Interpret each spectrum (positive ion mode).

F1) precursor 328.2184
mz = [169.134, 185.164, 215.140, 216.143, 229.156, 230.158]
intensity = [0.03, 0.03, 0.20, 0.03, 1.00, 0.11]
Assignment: Ion C16H30N3O4+, likely [M+H]+ of C16H29N3O4; structure open. Estimated probability 0.99. It comes off at 41 s.
Candidates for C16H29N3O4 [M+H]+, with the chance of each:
Diprotin B, CC(C)CC(NC(=O)C1CCCN1C(=O)C(N)C(C)C)C(=O)O 50%
CCC(C)C(NC(=O)C1CCCN1C(=O)C(N)C(C)C)C(=O)O 31%
not listed 19%
Peak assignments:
215.140 C10H19N2O3+
229.156 C11H21N2O3+

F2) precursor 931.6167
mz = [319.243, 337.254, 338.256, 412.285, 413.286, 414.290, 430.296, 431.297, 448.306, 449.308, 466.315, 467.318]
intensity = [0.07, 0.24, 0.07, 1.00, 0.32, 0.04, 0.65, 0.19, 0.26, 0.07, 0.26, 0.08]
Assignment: Composition C52H87N2O12+; not identified further. Estimated probability 1.00. It comes off at 84 s.
Candidates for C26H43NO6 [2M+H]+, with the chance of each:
glycocholic acid, CC(CCC(=O)NCC(=O)O)C1CCC2C3C(O)CC4CC(O)CCC4(C)C3CC(O)C12C 30%
not listed 70%
Peak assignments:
319.243 C24H31+
337.254 C24H33O+
412.285 C26H38NO3+
430.296 C26H40NO4+
448.306 C26H42NO5+

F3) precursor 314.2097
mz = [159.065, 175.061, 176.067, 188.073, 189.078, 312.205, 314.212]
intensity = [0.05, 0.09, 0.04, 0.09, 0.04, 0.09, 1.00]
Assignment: Ion C20H28NO2+, likely [M+H]+ of C20H27NO2; structure open. Likely class: Quinolines and derivatives. Estimated probability 0.95. It comes off at 174 s.
Candidates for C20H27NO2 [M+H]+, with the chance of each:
1-hydroxy-2-[(Z)-undec-4-enyl]quinolin-4-one, CCCCCCC=CCCCc1cc(=O)c2ccccc2n1O 43%
not listed 57%
Peak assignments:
188.073 C11H10NO2+
314.212 precursor

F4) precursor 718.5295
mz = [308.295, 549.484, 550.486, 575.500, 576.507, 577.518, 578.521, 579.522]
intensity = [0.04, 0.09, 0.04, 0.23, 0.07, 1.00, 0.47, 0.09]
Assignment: Composition C39H77NO8P+; not identified further. Estimated probability 1.00. It comes off at 169 s.
Peak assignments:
576.507 C33H71NO4P+
577.518 C37H69O4+

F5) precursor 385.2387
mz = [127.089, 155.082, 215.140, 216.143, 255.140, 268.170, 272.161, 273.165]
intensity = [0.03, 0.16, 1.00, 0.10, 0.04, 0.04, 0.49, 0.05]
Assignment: Ion C18H33N4O5+, likely [M+H]+ of C18H32N4O5; structure open. Estimated probability 0.97. It comes off at 70 s.
Candidates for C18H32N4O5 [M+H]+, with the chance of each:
CCC(C)C(N)C(=O)NCC(=O)N1CCCC1C(=O)NC(C(=O)O)C(C)C (in silico) 11%
CC(C)CC(N)C(=O)NCC(=O)N1CCCC1C(=O)NC(C(=O)O)C(C)C (in silico) 11%
not listed 78%
Peak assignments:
155.082 C7H11N2O2+
215.140 C10H19N2O3+

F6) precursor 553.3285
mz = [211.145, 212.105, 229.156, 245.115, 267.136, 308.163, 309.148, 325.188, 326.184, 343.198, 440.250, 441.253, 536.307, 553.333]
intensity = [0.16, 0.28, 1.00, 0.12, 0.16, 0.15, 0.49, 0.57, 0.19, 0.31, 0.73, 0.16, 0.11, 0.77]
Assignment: Ion C26H45N6O7+, likely [M+H]+ of C26H44N6O7; structure open. Estimated probability 0.98. It comes off at 73 s.
Peak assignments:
211.145 C11H19N2O2+
308.163 C15H22N3O4+
309.148 C9H21N6O6+
325.188 C15H25N4O4+
326.184 C14H24N5O4+
536.307 C26H42N5O7+
553.333 precursor

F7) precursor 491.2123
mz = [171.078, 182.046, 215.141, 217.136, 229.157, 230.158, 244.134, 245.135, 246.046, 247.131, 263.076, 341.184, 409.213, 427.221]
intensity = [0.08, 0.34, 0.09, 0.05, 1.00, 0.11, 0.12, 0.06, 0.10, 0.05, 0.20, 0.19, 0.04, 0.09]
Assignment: Ion C20H35N4O8S+, likely [M+H]+ of C20H34N4O8S; structure open. Estimated probability 0.96. It comes off at 31 s.
Peak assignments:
171.078 C7H11N2O3+
217.136 C10H21N2OS+

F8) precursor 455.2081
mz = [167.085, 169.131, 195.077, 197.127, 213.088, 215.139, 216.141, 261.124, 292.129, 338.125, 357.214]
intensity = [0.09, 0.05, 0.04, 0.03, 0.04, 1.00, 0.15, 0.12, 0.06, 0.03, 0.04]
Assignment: Ion C20H31N4O8+, likely [M+H]+ of C20H30N4O8; structure open. Likely class: Polypeptides. Estimated probability 0.95. It comes off at 39 s.
Candidates, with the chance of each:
CC(C)C(NC(=O)C1CCCN1C(=O)C(CCC(=O)O)NC(=O)C1CCC(=O)N1)C(=O)O as [M+H]+ (in silico) 20%
CC(C)C(NC(=O)C1CCCN1C(=O)C(CCC(=O)O)NC(=O)C(N)CCC(=O)O)C(=O)O as [M+H-H2O]+ (in silico) 3%
not listed 77%
Peak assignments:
167.085 C13H11+
195.077 C9H11N2O3+
215.139 C10H19N2O3+
261.124 C14H17N2O3+
292.129 C14H18N3O4+

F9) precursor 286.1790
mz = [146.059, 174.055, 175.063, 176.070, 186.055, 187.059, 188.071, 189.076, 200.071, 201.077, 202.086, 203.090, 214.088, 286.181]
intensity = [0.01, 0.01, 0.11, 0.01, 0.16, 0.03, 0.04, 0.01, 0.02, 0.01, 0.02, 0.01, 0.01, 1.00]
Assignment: Ion C18H24NO2+, likely [M+H]+ of C18H23NO2; structure open. Estimated probability 0.96. It comes off at 157 s.
Candidates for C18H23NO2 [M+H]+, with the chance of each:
1-hydroxy-2-(non-1-en-1-yl)quinolin-4-one, CCCCCCCC=Cc1cc(=O)c2ccccc2n1O 31%
CCCCCCCC=Cc1[nH]c2ccccc2c(=O)c1O (in silico) 12%
not listed 57%
Peak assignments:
146.059 C9H8NO+
174.055 C10H8NO2+
176.070 C10H10NO2+
186.055 C11H8NO2+
188.071 C11H10NO2+
200.071 C12H10NO2+
202.086 C12H12NO2+
214.088 C13H12NO2+
286.181 precursor

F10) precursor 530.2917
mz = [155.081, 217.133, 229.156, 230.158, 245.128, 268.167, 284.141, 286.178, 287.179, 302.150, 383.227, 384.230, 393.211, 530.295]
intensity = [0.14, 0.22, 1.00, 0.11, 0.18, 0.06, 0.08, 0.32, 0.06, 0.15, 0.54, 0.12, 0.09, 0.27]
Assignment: Ion C27H40N5O6+, likely [M+H]+ of C27H39N5O6; structure open. Estimated probability 0.97. It comes off at 76 s.
Candidates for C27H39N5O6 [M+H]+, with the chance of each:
CCC(C)C(NC(=O)C1CCCN1C(=O)CNC(=O)C1CCCN1C(=O)C(N)Cc1ccccc1)C(=O)O 30%
CC(C)CC(NC(=O)C1CCCN1C(=O)CNC(=O)C1CCCN1C(=O)C(N)Cc1ccccc1)C(=O)O (in silico) 7%
not listed 63%
Peak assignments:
155.081 C7H11N2O2+
217.133 C13H17N2O+
245.128 C14H17N2O2+
302.150 C16H20N3O3+
530.295 precursor

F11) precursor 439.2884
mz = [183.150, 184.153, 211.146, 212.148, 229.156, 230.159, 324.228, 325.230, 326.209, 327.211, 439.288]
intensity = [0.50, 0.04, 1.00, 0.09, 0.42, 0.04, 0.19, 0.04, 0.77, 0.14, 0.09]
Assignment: Ion C22H39N4O5+, likely [M+H]+ of C22H38N4O5; structure open. Estimated probability 0.99. It comes off at 76 s.
Candidates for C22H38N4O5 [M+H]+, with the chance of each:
CC(C)CC(N)C(=O)N1CCCC1C(=O)N1CCCC1C(=O)NC(CC(C)C)C(=O)O 9%
CCC(C)C(N)C(=O)N1CCCC1C(=O)N1CCCC1C(=O)NC(CC(C)C)C(=O)O (in silico) 7%
CCC(C)C(NC(=O)C1CCCN1C(=O)C1CCCN1C(=O)C(N)CC(C)C)C(=O)O (in silico) 4%
CCC(C)C(N)C(=O)N1CCCC1C(=O)N1CCCC1C(=O)NC(C(=O)O)C(C)CC (in silico) 4%
not listed 76%
Peak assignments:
183.150 C10H19N2O+
324.228 C17H30N3O3+
439.288 precursor

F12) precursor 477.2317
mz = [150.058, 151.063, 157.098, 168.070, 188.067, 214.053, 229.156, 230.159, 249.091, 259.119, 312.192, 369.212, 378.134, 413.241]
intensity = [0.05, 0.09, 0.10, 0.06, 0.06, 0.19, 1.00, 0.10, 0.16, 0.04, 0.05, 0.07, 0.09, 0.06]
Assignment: Ion C20H37N4O7S+, likely [M+H]+ of C20H36N4O7S; structure open. Likely class: Polypeptides. Estimated probability 0.90. It comes off at 35 s.
Candidates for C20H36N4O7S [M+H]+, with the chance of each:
CCC(C)C(NC(=O)C1CCCN1C(=O)C(CCS(C)=O)NC(=O)C(N)C(C)O)C(=O)O (in silico) 8%
CC(C)CC(NC(=O)C1CCCN1C(=O)C(CCS(C)=O)NC(=O)C(N)C(C)O)C(=O)O (in silico) 3%
not listed 89%
Peak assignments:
150.058 C5H12NO2S+
157.098 C7H13N2O2+
168.070 C5H14NO3S+
188.067 C6H10N3O4+
214.053 C9H12NO3S+
369.212 C17H29N4O5+
378.134 C14H24N3O7S+

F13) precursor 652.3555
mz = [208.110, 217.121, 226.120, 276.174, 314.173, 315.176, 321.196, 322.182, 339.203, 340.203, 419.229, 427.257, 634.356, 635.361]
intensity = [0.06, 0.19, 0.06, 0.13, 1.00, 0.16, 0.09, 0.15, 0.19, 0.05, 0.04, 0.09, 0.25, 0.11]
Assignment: Ion C30H50N7O9+, likely [M+H]+ of C30H49N7O9; structure open. Estimated probability 0.94. It comes off at 33 s.
Candidates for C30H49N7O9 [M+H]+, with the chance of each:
CC(C)CC(NC(=O)C1CCCN1C(=O)C(N)CCC(N)=O)C(=O)N1CCCC1C(=O)N1CCCC1C(=O)NC(C(=O)O)C(C)O (in silico) 16%
not listed 84%
Peak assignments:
226.120 C10H16N3O3+
634.356 C30H48N7O8+

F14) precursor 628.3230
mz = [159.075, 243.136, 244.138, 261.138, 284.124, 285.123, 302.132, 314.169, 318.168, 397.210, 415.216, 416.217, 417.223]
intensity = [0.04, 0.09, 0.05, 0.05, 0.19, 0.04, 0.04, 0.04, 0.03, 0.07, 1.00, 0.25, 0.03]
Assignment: Ion C27H46N7O10+, likely [M+H]+ of C27H45N7O10; structure open. Estimated probability 0.95. It comes off at 44 s.
Candidates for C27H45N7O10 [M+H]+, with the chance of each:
CCC(C)C(NC(=O)C(CCC(=O)O)NC(=O)CNC(=O)C1CCCN1C(=O)C(NC(=O)C(N)CC(N)=O)C(C)C)C(=O)O (in silico) 8%
CC(C)CC(NC(=O)C(CCC(=O)O)NC(=O)CNC(=O)C1CCCN1C(=O)C(NC(=O)C(N)CC(N)=O)C(C)C)C(=O)O (in silico) 3%
not listed 89%
Peak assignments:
261.138 C18H17N2+
285.123 C16H17N2O3+

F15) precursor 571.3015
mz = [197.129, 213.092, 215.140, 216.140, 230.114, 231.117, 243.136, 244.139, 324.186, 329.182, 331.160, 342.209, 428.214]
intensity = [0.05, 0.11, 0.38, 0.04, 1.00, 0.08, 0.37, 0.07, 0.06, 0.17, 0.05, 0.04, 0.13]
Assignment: Ion C25H43N6O9+, likely [M+H]+ of C25H42N6O9; structure open. Likely class: Polypeptides. Estimated probability 0.98. It comes off at 36 s.
Candidates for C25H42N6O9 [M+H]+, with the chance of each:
CCC(C)C(NC(=O)C(N)CCC(=O)O)C(=O)NC(C(=O)N1CCCC1C(=O)NC(CC(N)=O)C(=O)O)C(C)C 49%
not listed 51%
Peak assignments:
197.129 C10H17N2O2+
215.140 C10H19N2O3+
230.114 C9H16N3O4+
324.186 C11H26N5O6+

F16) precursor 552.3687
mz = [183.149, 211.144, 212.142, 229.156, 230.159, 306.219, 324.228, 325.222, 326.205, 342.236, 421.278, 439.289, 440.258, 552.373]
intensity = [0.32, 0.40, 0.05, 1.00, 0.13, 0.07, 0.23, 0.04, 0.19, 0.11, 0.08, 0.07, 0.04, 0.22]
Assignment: Ion C28H50N5O6+, likely [M+H]+ of C28H49N5O6; structure open. Estimated probability 0.95. It comes off at 83 s.
Candidates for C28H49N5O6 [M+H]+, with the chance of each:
CC(C)CC(N)C(=O)N1CCCC1C(=O)NC(CC(C)C)C(=O)N1CCCC1C(=O)NC(CC(C)C)C(=O)O 33%
CCC(C)C(N)C(=O)N1CCCC1C(=O)NC(C(=O)N1CCCC1C(=O)NC(C(=O)O)C(C)CC)C(C)CC (in silico) 10%
not listed 57%
Peak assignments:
183.149 C10H19N2O+
211.144 C11H19N2O2+
212.142 C15H18N+
229.156 C11H21N2O3+
306.219 C17H28N3O2+
421.278 C22H37N4O4+
439.289 C22H39N4O5+
552.373 precursor

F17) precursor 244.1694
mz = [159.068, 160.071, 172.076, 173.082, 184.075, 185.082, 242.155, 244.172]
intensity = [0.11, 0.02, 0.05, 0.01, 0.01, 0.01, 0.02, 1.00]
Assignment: [M+H]+ of C16H21NO: HHQ, CCCCCCCc1cc(=O)c2ccccc2[nH]1. Estimated probability 0.97. It comes off at 98 s.
Candidates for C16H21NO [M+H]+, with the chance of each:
HHQ, CCCCCCCc1cc(=O)c2ccccc2[nH]1 97%
not listed 3%
Peak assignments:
172.076 C11H10NO+ (piece *CCc1cc(=O)c2ccccc2[nH]1)
244.172 precursor

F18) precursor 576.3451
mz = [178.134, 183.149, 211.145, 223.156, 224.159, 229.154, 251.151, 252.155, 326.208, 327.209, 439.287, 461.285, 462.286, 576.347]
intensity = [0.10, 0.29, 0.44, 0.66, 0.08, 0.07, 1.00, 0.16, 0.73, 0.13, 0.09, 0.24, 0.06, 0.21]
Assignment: Ion C28H46N7O6+, likely [M+H]+ of C28H45N7O6; structure open. Estimated probability 0.99. It comes off at 76 s.
Candidates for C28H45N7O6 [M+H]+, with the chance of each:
CC(C)CC(NC(=O)C1CCCN1C(=O)C(CC(C)C)NC(=O)C(N)Cc1cnc[nH]1)C(=O)N1CCCC1C(=O)O 13%
CCC(C)C(NC(=O)C1CCCN1C(=O)C(NC(=O)C(N)Cc1cnc[nH]1)C(C)CC)C(=O)N1CCCC1C(=O)O (in silico) 4%
CCC(C)C(NC(=O)C(N)Cc1cnc[nH]1)C(=O)N1CCCC1C(=O)NC(CC(C)C)C(=O)N1CCCC1C(=O)O (in silico) 3%
not listed 80%
Peak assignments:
178.134 C10H16N3+
183.149 C10H19N2O+
211.145 C11H19N2O2+
229.154 C11H21N2O3+
576.347 precursor

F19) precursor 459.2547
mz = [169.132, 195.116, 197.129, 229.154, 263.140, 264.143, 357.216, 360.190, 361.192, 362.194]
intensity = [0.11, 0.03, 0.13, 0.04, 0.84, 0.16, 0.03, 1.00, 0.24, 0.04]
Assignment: Ion C24H35N4O5+, likely [M+H]+ of C24H34N4O5; structure open. Estimated probability 0.98. It comes off at 77 s.
Candidates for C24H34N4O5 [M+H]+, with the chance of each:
CC(C)C(N)C(=O)N1CCCC1C(=O)N1CCCC1C(=O)NC(Cc1ccccc1)C(=O)O (in silico) 23%
not listed 77%
Peak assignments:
169.132 C9H17N2O+
197.129 C10H17N2O2+
229.154 C11H21N2O3+
360.190 C19H26N3O4+

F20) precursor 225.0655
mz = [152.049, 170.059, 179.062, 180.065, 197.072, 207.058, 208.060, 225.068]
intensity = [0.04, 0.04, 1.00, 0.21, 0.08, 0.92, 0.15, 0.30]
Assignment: [M+H]+ of C13H8N2O2: phenazine-1-carboxylic acid, O=C(O)c1cccc2nc3ccccc3nc12. Estimated probability 0.96. It comes off at 95 s.
Candidates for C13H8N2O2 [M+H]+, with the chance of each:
phenazine-1-carboxylic acid, O=C(O)c1cccc2nc3ccccc3nc12 96%
not listed 4%
Peak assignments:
179.062 C12H7N2+
197.072 C12H9N2O+
207.058 C13H7N2O+
225.068 precursor

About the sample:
Source: Pseudomonas
MS platform: micrOTOF-Q II
Preparation in this study: Isolates cultured and extracted; LC-MS/MS on a Bruker micrOTOF-Q II.
Method: micrOTOF-Q II LC-MS/MS
Project: 262 Pseudomonas Collection
Tags: Pseudomonas, Natural Prodcuts, Specialized Metabolites
